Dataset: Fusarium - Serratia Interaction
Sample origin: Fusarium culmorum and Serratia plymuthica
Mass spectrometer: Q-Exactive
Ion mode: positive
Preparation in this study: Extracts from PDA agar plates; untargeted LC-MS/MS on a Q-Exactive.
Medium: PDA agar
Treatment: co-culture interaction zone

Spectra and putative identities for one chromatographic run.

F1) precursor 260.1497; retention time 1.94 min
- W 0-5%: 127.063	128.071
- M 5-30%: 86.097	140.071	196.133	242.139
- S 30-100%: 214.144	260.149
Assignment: Likely formula C12H21NO5 ([M+H]+, ion C12H22NO5+). Estimated probability 0.99.
Annotated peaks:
  86.097: C5H12N+
  128.071: C6H10NO2+
  140.071: C7H10NO2+
  196.133: C11H18NO2+
  214.144: C11H20NO3+
  242.139: C12H20NO4+
  260.149: C12H22NO5+ (precursor)

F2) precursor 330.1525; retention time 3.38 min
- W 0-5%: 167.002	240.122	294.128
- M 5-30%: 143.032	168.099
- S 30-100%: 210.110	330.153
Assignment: Likely formula C13H25NO7 ([M+Na]+, ion C13H25NNaO7+). Estimated probability 0.98.
Annotated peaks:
  143.032: C4H8NaO4+
  168.099: C7H15NNaO2+
  210.110: C9H17NNaO3+
  330.153: C13H25NNaO7+ (precursor)

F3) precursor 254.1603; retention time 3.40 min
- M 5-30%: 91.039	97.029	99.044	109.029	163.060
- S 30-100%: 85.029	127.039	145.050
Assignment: Likely formula C10H20O6 ([M+NH4]+, ion C10H24NO6+). Estimated probability 0.99.
Annotated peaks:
  85.029: C4H5O2+
  91.039: C3H7O3+
  97.029: C5H5O2+
  99.044: C5H7O2+
  109.029: C6H5O2+
  127.039: C6H7O3+
Structure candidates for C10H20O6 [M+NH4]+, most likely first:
  Butyl-a-glucopyranoside, CCCCOC1OC(CO)C(O)C(O)C1O: 15%
  2-butan-2-yloxy-6-(hydroxymethyl)oxane-3,4,5-triol, CCC(C)OC1OC(CO)C(O)C(O)C1O: 9%
  2-(hydroxymethyl)-6-(2-methylpropoxy)oxane-3,4,5-triol, CC(C)COC1OC(CO)C(O)C(O)C1O: 7%
  n-butyl-beta-d-fructopyranoside, CCCCOC1(CO)OCC(O)C(O)C1O: 3%
  something else: 66%

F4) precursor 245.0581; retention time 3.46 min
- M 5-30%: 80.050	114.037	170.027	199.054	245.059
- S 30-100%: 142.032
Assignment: Likely formula C9H12N2O4S ([M+H]+, ion C9H13N2O4S+). Estimated probability 0.96.
Annotated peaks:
  80.050: C5H6N+
  114.037: C5H8NS+
  142.032: C6H8NOS+
  170.027: C7H8NO2S+
  199.054: C8H11N2O2S+
  245.059: C9H13N2O4S+ (precursor)
Structure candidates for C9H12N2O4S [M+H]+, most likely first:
  O=C(O)CNC(=O)C1CSC2CCC(=O)N21 (in silico): 10%
  O=C(O)CNC(=O)C12CCC(=O)N1CCS2 (in silico): 5%
  something else: 85%

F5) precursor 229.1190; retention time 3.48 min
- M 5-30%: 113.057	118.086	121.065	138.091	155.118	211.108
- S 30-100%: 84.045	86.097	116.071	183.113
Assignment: Level 3: C10H16N2O4 | [M+H]+ | Pyroglutamylvaline or isomer | CC(C)C(NC(=O)C1CCC(=O)N1)C(=O)O.
Annotated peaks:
  84.045: C4H6NO+
  86.097: C5H12N+
  116.071: C5H10NO2+
  118.086: C5H12NO2+
  138.091: C8H12NO+
  155.118: C8H15N2O+
  183.113: C9H15N2O2+
  211.108: C10H15N2O3+

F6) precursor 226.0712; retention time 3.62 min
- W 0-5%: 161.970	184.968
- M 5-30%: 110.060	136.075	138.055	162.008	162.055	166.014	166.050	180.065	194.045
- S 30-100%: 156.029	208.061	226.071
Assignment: Likely formula C10H11NO5 ([M+H]+, ion C10H12NO5+). Estimated probability 0.84.
Annotated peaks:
  110.060: C6H8NO+
  136.075: C8H10NO+
  138.055: C7H8NO2+
  156.029: C6H6NO4+
  162.055: C9H8NO2+
  166.014: C7H4NO4+
  166.050: C8H8NO3+
  180.065: C9H10NO3+
  194.045: C9H8NO4+
  208.061: C10H10NO4+
  226.071: C10H12NO5+ (precursor)

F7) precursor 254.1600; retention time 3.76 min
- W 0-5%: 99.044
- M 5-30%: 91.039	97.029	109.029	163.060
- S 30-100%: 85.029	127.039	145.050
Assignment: Likely formula C10H20O6 ([M+NH4]+, ion C10H24NO6+). Estimated probability 0.99.
Annotated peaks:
  85.029: C4H5O2+
  91.039: C3H7O3+
  97.029: C5H5O2+
  99.044: C5H7O2+
  109.029: C6H5O2+
  127.039: C6H7O3+
Structure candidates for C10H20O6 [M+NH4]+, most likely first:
  Butyl-a-glucopyranoside, CCCCOC1OC(CO)C(O)C(O)C1O: 15%
  2-butan-2-yloxy-6-(hydroxymethyl)oxane-3,4,5-triol, CCC(C)OC1OC(CO)C(O)C(O)C1O: 9%
  2-(hydroxymethyl)-6-(2-methylpropoxy)oxane-3,4,5-triol, CC(C)COC1OC(CO)C(O)C(O)C1O: 7%
  n-butyl-beta-d-fructopyranoside, CCCCOC1(CO)OCC(O)C(O)C1O: 3%
  something else: 66%

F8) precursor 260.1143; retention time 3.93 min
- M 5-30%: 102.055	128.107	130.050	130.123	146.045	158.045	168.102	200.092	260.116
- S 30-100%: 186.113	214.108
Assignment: Likely formula C11H17NO6 ([M+H]+, ion C11H18NO6+). Class: Carboxylic acids and derivatives. Estimated probability 0.98.
Annotated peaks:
  102.055: C4H8NO2+
  128.107: C7H14NO+
  130.050: C5H8NO3+
  130.123: C7H16NO+
  146.045: C5H8NO4+
  158.045: C6H8NO4+
  168.102: C9H14NO2+
  186.113: C9H16NO3+
  200.092: C9H14NO4+
  214.108: C10H16NO4+
  260.116: C11H18NO6+ (precursor)
Structure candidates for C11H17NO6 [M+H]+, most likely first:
  CC(C)CC(C(=O)O)N1C(=O)COCC1C(=O)O (in silico): 6%
  COC(=O)C1OC1C(=O)NC(CC(C)C)C(=O)O: 4%
  something else: 90%

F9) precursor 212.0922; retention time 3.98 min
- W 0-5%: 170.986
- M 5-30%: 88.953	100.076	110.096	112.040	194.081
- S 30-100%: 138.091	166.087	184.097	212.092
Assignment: The ion is C10H14NO4+. Estimated probability 1.00.
Annotated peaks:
  100.076: C5H10NO+
  110.096: C7H12N+
  112.040: C5H6NO2+
  138.091: C8H12NO+
  166.087: C9H12NO2+
  184.097: C9H14NO3+
  194.081: C10H12NO3+
  212.092: C10H14NO4+ (precursor)
Structure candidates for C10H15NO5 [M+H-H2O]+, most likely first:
  2-(2-oxopiperidin-1-yl)pentanedioic acid, O=C(O)CCC(C(=O)O)N1CCCCC1=O: 12%
  O=C(O)CCCCN1C(=O)CCC1C(=O)O (in silico): 5%
  something else: 83%

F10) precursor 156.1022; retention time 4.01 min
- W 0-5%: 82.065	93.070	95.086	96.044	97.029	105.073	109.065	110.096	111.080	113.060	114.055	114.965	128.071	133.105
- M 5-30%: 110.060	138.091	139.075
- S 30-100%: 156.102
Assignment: Likely formula C8H13NO2 ([M+H]+, ion C8H14NO2+). Estimated probability 0.91.
Annotated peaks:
  82.065: C5H8N+
  93.070: C7H9+
  95.086: C7H11+
  96.044: C5H6NO+
  97.029: C5H5O2+
  109.065: C7H9O+
  110.060: C6H8NO+
  110.096: C7H12N+
  111.080: C7H11O+
  113.060: C6H9O2+
  114.055: C5H8NO2+
  128.071: C6H10NO2+
  138.091: C8H12NO+
  139.075: C8H11O2+
  156.102: C8H14NO2+ (precursor)

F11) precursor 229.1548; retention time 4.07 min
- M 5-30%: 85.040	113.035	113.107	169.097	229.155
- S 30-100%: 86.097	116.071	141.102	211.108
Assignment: Likely formula C11H20N2O3 ([M+H]+, ion C11H21N2O3+). Class: Carboxylic acids and derivatives. Estimated probability 0.94.
Annotated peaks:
  85.040: C3H5N2O+
  86.097: C5H12N+
  113.035: C4H5N2O2+
  113.107: C6H13N2+
  116.071: C5H10NO2+
  141.102: C7H13N2O+
  169.097: C8H13N2O2+
  229.155: C11H21N2O3+ (precursor)

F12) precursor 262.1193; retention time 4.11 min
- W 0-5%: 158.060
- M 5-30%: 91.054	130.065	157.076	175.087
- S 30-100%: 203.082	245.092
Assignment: The ion is C13H16N3O3+. Estimated probability 1.00.
Annotated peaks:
  91.054: C7H7+
  130.065: C9H8N+
  157.076: C10H9N2+
  158.060: C10H8NO+
  175.087: C10H11N2O+
  203.082: C11H11N2O2+
  245.092: C13H13N2O3+

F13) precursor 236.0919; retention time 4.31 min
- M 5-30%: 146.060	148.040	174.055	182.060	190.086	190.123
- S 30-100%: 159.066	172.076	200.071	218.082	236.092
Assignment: Likely formula C12H13NO4 ([M+H]+, ion C12H14NO4+). Estimated probability 0.75.
Annotated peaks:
  146.060: C9H8NO+
  148.040: C8H6NO2+
  159.066: C7H11O4+
  172.076: C11H10NO+
  174.055: C10H8NO2+
  182.060: C12H8NO+
  190.086: C11H12NO2+
  200.071: C12H10NO2+
  218.082: C12H12NO3+
  236.092: C12H14NO4+ (precursor)

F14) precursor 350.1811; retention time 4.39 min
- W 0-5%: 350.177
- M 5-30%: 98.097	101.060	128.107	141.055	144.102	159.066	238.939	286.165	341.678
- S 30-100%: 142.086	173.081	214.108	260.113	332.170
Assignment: Likely formula C15H27NO8 ([M+H]+, ion C15H28NO8+). Estimated probability 0.93.
Annotated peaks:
  98.097: C6H12N+
  101.060: C5H9O2+
  128.107: C7H14NO+
  141.055: C7H9O3+
  142.086: C7H12NO2+
  144.102: C7H14NO2+
  159.066: C7H11O4+
  173.081: C8H13O4+
  214.108: C10H16NO4+
  260.113: C11H18NO6+
  286.165: C14H24NO5+
  332.170: C15H26NO7+

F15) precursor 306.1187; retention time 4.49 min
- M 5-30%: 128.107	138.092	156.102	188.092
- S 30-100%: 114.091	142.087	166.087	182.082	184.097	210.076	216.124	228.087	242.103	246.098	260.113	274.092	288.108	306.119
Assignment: The ion is C12H20NO8+. Estimated probability 1.00.
Annotated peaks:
  114.091: C6H12NO+
  128.107: C7H14NO+
  138.092: C8H12NO+
  142.087: C7H12NO2+
  156.102: C8H14NO2+
  166.087: C9H12NO2+
  182.082: C9H12NO3+
  184.097: C9H14NO3+
  188.092: C8H14NO4+
  210.076: C10H12NO4+
  216.124: C10H18NO4+
  228.087: C10H14NO5+
  242.103: C11H16NO5+
  246.098: C10H16NO6+
  260.113: C11H18NO6+
  274.092: C11H16NO7+
  288.108: C12H18NO7+
  306.119: C12H20NO8+ (precursor)

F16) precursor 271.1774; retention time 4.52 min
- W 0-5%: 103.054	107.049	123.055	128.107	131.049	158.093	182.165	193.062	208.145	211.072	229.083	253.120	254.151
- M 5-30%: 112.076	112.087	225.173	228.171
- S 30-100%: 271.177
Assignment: Tentative composition C12H23N4O3+. Estimated probability 0.79.
Annotated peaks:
  103.054: C8H7+
  107.049: C7H7O+
  112.076: C6H10NO+
  112.087: C5H10N3+
  123.055: C6H7N2O+
  128.107: C7H14NO+
  131.049: C9H7O+
  158.093: C6H12N3O2+
  182.165: C10H20N3+
  208.145: C11H18N3O+
  225.173: C11H21N4O+
  228.171: C11H22N3O2+
  254.151: C12H20N3O3+
  271.177: C12H23N4O3+ (precursor)

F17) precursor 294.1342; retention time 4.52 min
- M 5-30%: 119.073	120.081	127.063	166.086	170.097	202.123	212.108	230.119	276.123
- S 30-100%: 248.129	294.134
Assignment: Likely formula C15H19NO5 ([M+H]+, ion C15H20NO5+). Estimated probability 0.95.
Annotated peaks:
  119.073: C8H9N+•
  120.081: C8H10N+
  166.086: C9H12NO2+
  170.097: C12H12N+
  202.123: C13H16NO+
  212.108: C14H14NO+
  230.119: C14H16NO2+
  248.129: C14H18NO3+
  276.123: C15H18NO4+
  294.134: C15H20NO5+ (precursor)

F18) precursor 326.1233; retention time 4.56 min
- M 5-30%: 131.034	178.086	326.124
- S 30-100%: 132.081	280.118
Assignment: Likely formula C15H19NO7 ([M+H]+, ion C15H20NO7+). Estimated probability 0.97.
Annotated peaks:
  131.034: C5H7O4+
  132.081: C9H10N+
  178.086: C10H12NO2+
  280.118: C14H18NO5+
  326.124: C15H20NO7+ (precursor)

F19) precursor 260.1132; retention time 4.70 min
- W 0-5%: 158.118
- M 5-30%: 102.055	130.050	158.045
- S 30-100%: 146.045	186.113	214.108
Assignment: The ion is C11H18NO6+. Class: Carboxylic acids and derivatives. Estimated probability 1.00.
Annotated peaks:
  102.055: C4H8NO2+
  130.050: C5H8NO3+
  146.045: C5H8NO4+
  158.045: C6H8NO4+
  158.118: C8H16NO2+
  186.113: C9H16NO3+
  214.108: C10H16NO4+

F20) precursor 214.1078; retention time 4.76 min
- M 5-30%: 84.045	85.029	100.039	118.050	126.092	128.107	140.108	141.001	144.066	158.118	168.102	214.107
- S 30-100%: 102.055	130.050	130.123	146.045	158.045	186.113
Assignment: The ion is C10H16NO4+. Estimated probability 0.99. Co-elutes with F19, which gives this ion as a fragment: possibly formed in the source.
Annotated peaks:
  84.045: C4H6NO+
  85.029: C4H5O2+
  100.039: C4H6NO2+
  102.055: C4H8NO2+
  118.050: C4H8NO3+
  126.092: C7H12NO+
  128.107: C7H14NO+
  130.050: C5H8NO3+
  130.123: C7H16NO+
  140.108: C8H14NO+
  144.066: C6H10NO3+
  146.045: C5H8NO4+
  158.045: C6H8NO4+
  158.118: C8H16NO2+
  168.102: C9H14NO2+
  186.113: C9H16NO3+
  214.107: C10H16NO4+ (precursor)

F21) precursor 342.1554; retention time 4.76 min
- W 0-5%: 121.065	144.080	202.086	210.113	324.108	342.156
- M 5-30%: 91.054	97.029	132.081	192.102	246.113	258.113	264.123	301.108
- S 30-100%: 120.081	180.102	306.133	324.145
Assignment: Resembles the [M+H]+ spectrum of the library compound (O=CC(NC(Cc1ccccc1)C(=O)O)C(O)C(O)C(O)CO, m/z 328.1391); the precursor differs by +CH2. Likely C16H23NO7, observed as [M+H]+. The link is tentative.
Annotated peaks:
  91.054: C7H7+
  97.029: C5H5O2+
  120.081: C8H10N+
  121.065: C8H9O+
  132.081: C9H10N+
  144.080: C10H10N+
  180.102: C10H14NO2+
  192.102: C11H14NO2+
  246.113: C14H16NO3+
  258.113: C15H16NO3+
  264.123: C14H18NO4+
  306.133: C16H20NO5+
  324.145: C16H22NO6+
  342.156: C16H24NO7+ (precursor)

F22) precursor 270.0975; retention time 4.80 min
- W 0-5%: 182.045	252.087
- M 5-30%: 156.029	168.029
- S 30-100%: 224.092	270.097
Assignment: Tentative composition C12H16NO6+. Estimated probability 0.76.
Annotated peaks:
  156.029: C6H6NO4+
  168.029: C7H6NO4+
  182.045: C8H8NO4+
  224.092: C11H14NO4+
  252.087: C12H14NO5+
  270.097: C12H16NO6+ (precursor)

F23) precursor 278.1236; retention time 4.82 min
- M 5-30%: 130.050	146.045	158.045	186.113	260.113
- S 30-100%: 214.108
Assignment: Likely formula C11H19NO7 ([M+H]+, ion C11H20NO7+). Estimated probability 1.00.
Annotated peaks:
  130.050: C5H8NO3+
  146.045: C5H8NO4+
  158.045: C6H8NO4+
  186.113: C9H16NO3+
  214.108: C10H16NO4+
  260.113: C11H18NO6+
Structure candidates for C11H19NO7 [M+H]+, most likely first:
  CC(C)CC(NC(C(=O)O)C(O)CC(=O)O)C(=O)O (in silico): 13%
  CC(C)CC(NC(CC(O)C(=O)O)C(=O)O)C(=O)O (in silico): 6%
  something else: 81%

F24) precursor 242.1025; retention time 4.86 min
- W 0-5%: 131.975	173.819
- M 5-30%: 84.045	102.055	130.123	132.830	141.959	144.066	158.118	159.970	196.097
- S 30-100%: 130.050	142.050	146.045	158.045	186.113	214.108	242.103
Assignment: The ion is C11H16NO5+. Estimated probability 0.99.
Annotated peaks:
  84.045: C4H6NO+
  102.055: C4H8NO2+
  130.050: C5H8NO3+
  142.050: C6H8NO3+
  144.066: C6H10NO3+
  146.045: C5H8NO4+
  158.045: C6H8NO4+
  158.118: C8H16NO2+
  186.113: C9H16NO3+
  196.097: C10H14NO3+
  214.108: C10H16NO4+
  242.103: C11H16NO5+ (precursor)

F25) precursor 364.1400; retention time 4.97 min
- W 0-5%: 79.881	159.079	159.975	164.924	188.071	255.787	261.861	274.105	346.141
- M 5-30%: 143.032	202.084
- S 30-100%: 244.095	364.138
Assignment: Likely formula C16H23NO7 ([M+Na]+, ion C16H23NNaO7+). Estimated probability 0.93.
Annotated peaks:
  143.032: C4H8NaO4+
  159.079: C9H12NaO+
  188.071: C11H10NO2+
  202.084: C10H13NNaO2+
  244.095: C12H15NNaO3+
  274.105: C13H17NNaO4+
  364.138: C16H23NNaO7+ (precursor)
Structure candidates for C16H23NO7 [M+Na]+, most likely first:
  COc1cc(C=CCNC(C=O)C(O)C(O)C(O)CO)ccc1O: 30%
  COC(=O)C(Cc1ccccc1)NC(C=O)C(O)C(O)C(O)CO (in silico): 9%
  something else: 61%

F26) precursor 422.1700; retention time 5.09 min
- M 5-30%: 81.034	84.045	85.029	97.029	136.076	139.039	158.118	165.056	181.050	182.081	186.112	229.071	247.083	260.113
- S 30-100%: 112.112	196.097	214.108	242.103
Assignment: The ion is C17H28NO11+. Estimated probability 0.93.
Annotated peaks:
  81.034: C5H5O+
  84.045: C4H6NO+
  85.029: C4H5O2+
  97.029: C5H5O2+
  112.112: C7H14N+
  136.076: C8H10NO+
  139.039: C7H7O3+
  158.118: C8H16NO2+
  165.056: C9H9O3+
  181.050: C9H9O4+
  182.081: C9H12NO3+
  186.112: C9H16NO3+
  196.097: C10H14NO3+
  214.108: C10H16NO4+
  229.071: C10H13O6+
  242.103: C11H16NO5+
  247.083: C10H15O7+
  260.113: C11H18NO6+

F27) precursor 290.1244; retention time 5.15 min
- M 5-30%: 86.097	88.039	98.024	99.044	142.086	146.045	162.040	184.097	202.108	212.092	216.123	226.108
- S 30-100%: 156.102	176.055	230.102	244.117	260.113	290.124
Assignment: Likely formula C12H19NO7 ([M+H]+, ion C12H20NO7+). Class: Carboxylic acids and derivatives. Estimated probability 0.98.
Annotated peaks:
  86.097: C5H12N+
  88.039: C3H6NO2+
  98.024: C4H4NO2+
  99.044: C5H7O2+
  142.086: C7H12NO2+
  146.045: C5H8NO4+
  156.102: C8H14NO2+
  162.040: C5H8NO5+
  176.055: C6H10NO5+
  184.097: C9H14NO3+
  202.108: C9H16NO4+
  212.092: C10H14NO4+
  216.123: C10H18NO4+
  226.108: C11H16NO4+
  230.102: C10H16NO5+
  244.117: C11H18NO5+
  260.113: C11H18NO6+
  290.124: C12H20NO7+ (precursor)

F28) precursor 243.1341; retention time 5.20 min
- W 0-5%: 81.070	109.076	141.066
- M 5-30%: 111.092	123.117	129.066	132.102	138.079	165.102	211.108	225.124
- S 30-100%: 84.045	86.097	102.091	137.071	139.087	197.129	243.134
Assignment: Likely formula C11H18N2O4 ([M+H]+, ion C11H19N2O4+). Estimated probability 0.85.
Annotated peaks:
  81.070: C6H9+
  84.045: C4H6NO+
  86.097: C5H12N+
  102.091: C5H12NO+
  109.076: C6H9N2+
  111.092: C6H11N2+
  123.117: C9H15+
  129.066: C5H9N2O2+
  132.102: C6H14NO2+
  137.071: C7H9N2O+
  138.079: C7H10N2O+•
  139.087: C7H11N2O+
  141.066: C6H9N2O2+
  165.102: C9H13N2O+
  197.129: C10H17N2O2+
  211.108: C10H15N2O3+
  225.124: C11H17N2O3+
  243.134: C11H19N2O4+ (precursor)

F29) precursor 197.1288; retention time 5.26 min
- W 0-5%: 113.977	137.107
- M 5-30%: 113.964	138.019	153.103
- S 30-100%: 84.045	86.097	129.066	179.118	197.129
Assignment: The ion is C10H17N2O2+. Class: Carboxylic acids and derivatives. Estimated probability 0.93.
Annotated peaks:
  84.045: C4H6NO+
  86.097: C5H12N+
  129.066: C5H9N2O2+
  137.107: C8H13N2+
  153.103: C8H13N2O+
  179.118: C10H15N2O+
  197.129: C10H17N2O2+ (precursor)
